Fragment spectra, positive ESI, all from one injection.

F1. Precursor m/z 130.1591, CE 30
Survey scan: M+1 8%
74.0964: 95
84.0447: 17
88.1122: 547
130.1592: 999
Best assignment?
The ion is C8H20N+. Class: Organonitrogen compounds. (p = 1.00). tR 6 s.
Fragment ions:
- 74.0964 C4H12N+
- 88.1122 C5H14N+
- 130.1592 C8H20N+ precursor

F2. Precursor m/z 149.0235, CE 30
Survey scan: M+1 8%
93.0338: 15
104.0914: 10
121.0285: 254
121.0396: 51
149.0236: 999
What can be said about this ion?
The ion is C8H5O3+. (p = 1.00). tR 7 s.
Fragment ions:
- 93.0338 C6H5O+
- 121.0285 C7H5O2+
- 149.0236 C8H5O3+ precursor

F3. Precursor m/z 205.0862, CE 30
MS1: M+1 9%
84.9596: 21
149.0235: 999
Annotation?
The ion is C12H13O3+. (p = 1.00). tR 8 s.
Fragment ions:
- 149.0235 C8H5O3+

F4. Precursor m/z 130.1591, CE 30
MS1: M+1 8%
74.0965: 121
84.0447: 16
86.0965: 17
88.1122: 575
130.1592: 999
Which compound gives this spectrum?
The ion is C8H20N+. Class: Organonitrogen compounds. (p = 1.00). tR 9 s.
Fragment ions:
- 74.0965 C4H12N+
- 88.1122 C5H14N+
- 130.1592 C8H20N+ precursor

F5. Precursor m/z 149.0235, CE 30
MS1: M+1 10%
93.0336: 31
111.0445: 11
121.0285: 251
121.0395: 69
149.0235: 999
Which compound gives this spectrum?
The ion is C8H5O3+. (p = 1.00). tR 9 s.
Fragment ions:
- 93.0336 C6H5O+
- 121.0285 C7H5O2+
- 149.0235 C8H5O3+ precursor

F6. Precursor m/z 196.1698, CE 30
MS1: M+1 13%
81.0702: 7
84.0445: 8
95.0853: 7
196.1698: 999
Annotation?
The ion is C12H22NO+. (p = 1.00). tR 10 s.
Fragment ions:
- 81.0702 C6H9+
- 84.0445 C4H6NO+
- 95.0853 C7H11+
- 196.1698 C12H22NO+ precursor

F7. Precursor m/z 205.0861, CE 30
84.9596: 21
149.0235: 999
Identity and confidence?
The ion is C12H13O3+. (p = 0.97). tR 10 s.
Fragment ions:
- 149.0235 C8H5O3+

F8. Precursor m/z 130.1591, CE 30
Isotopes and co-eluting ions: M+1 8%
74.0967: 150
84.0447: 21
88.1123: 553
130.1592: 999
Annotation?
The ion is C8H20N+. Class: Organonitrogen compounds. (p = 1.00). tR 11 s.
Fragment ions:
- 74.0967 C4H12N+
- 88.1123 C5H14N+
- 130.1592 C8H20N+ precursor

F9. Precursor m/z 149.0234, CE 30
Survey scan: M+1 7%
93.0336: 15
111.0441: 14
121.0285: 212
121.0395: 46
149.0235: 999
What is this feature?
The ion is C8H5O3+. (p = 1.00). tR 12 s.
Fragment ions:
- 93.0336 C6H5O+
- 121.0285 C7H5O2+
- 149.0235 C8H5O3+ precursor

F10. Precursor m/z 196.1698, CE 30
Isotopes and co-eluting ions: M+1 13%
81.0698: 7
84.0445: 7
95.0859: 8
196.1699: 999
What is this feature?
The ion is C12H22NO+. (p = 1.00). tR 13 s.
Fragment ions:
- 81.0698 C6H9+
- 84.0445 C4H6NO+
- 95.0859 C7H11+
- 196.1699 C12H22NO+ precursor

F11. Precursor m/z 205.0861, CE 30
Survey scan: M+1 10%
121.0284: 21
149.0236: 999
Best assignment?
The ion is C12H13O3+. (p = 1.00). tR 13 s.
Chance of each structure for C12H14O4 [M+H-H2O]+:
- Diethyl phthalate, CCOC(=O)c1ccccc1C(=O)OCC (0.27)
- other (0.73)
Fragment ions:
- 149.0236 C8H5O3+

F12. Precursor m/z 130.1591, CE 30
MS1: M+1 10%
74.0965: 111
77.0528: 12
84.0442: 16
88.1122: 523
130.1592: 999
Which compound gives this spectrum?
The ion is C8H20N+. Class: Organonitrogen compounds. (p = 1.00). tR 14 s.
Fragment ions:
- 74.0965 C4H12N+
- 88.1122 C5H14N+
- 130.1592 C8H20N+ precursor

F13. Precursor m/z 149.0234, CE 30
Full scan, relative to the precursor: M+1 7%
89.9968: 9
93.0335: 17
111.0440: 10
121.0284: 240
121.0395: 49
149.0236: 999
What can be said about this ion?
The ion is C8H5O3+. (p = 1.00). tR 15 s.
Fragment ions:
- 93.0335 C6H5O+
- 121.0284 C7H5O2+
- 149.0236 C8H5O3+ precursor

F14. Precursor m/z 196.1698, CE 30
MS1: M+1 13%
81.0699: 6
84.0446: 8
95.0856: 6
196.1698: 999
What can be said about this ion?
The ion is C12H22NO+. (p = 1.00). tR 15 s.
Fragment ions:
- 81.0699 C6H9+
- 84.0446 C4H6NO+
- 95.0856 C7H11+
- 196.1698 C12H22NO+ precursor

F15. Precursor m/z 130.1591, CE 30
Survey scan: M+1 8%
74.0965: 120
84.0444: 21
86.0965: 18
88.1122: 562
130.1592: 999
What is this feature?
The ion is C8H20N+. Class: Organonitrogen compounds. (p = 1.00). tR 17 s.
Fragment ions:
- 74.0965 C4H12N+
- 88.1122 C5H14N+
- 130.1592 C8H20N+ precursor

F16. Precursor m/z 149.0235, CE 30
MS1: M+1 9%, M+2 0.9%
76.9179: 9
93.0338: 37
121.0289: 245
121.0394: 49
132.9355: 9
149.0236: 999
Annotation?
The ion is C8H5O3+. (p = 1.00). tR 17 s.
Fragment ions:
- 93.0338 C6H5O+
- 121.0289 C7H5O2+
- 149.0236 C8H5O3+ precursor

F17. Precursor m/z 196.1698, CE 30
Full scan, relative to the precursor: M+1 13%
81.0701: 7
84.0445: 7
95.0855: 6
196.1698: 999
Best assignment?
The ion is C12H22NO+. (p = 1.00). tR 17 s.
Fragment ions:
- 81.0701 C6H9+
- 84.0445 C4H6NO+
- 95.0855 C7H11+
- 196.1698 C12H22NO+ precursor

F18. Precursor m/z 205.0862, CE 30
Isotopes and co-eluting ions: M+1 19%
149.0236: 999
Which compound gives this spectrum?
The ion is C12H13O3+. (p = 0.97). tR 18 s.
Fragment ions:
- 149.0236 C8H5O3+

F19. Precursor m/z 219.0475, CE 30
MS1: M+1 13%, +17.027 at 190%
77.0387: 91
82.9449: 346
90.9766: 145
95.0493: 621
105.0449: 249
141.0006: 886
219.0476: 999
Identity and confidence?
C12H11O2S+; most likely C12H10O2S as [M+H]+. No structure assigned. (p = 0.97). tR 19 s.
Chance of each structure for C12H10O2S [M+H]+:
- Diphenylsulfone, O=S(=O)(c1ccccc1)c1ccccc1 (0.44)
- other (0.56)
Fragment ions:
- 77.0387 C6H5+
- 95.0493 C6H7O+
- 141.0006 C6H5O2S+
- 219.0476 C12H11O2S+ precursor

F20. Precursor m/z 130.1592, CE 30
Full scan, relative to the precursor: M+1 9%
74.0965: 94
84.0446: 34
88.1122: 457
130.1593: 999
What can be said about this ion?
The ion is C8H20N+. Class: Organonitrogen compounds. (p = 1.00). tR 19 s.
Fragment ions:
- 74.0965 C4H12N+
- 88.1122 C5H14N+
- 130.1593 C8H20N+ precursor

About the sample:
Organism: Arabidopsis thaliana
Mass spectrometer: Thermo Q Exactive HF hybrid Orbitrap
This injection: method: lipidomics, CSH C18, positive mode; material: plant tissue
Dataset: Arabidopsis Nit1 knockout metabolomics
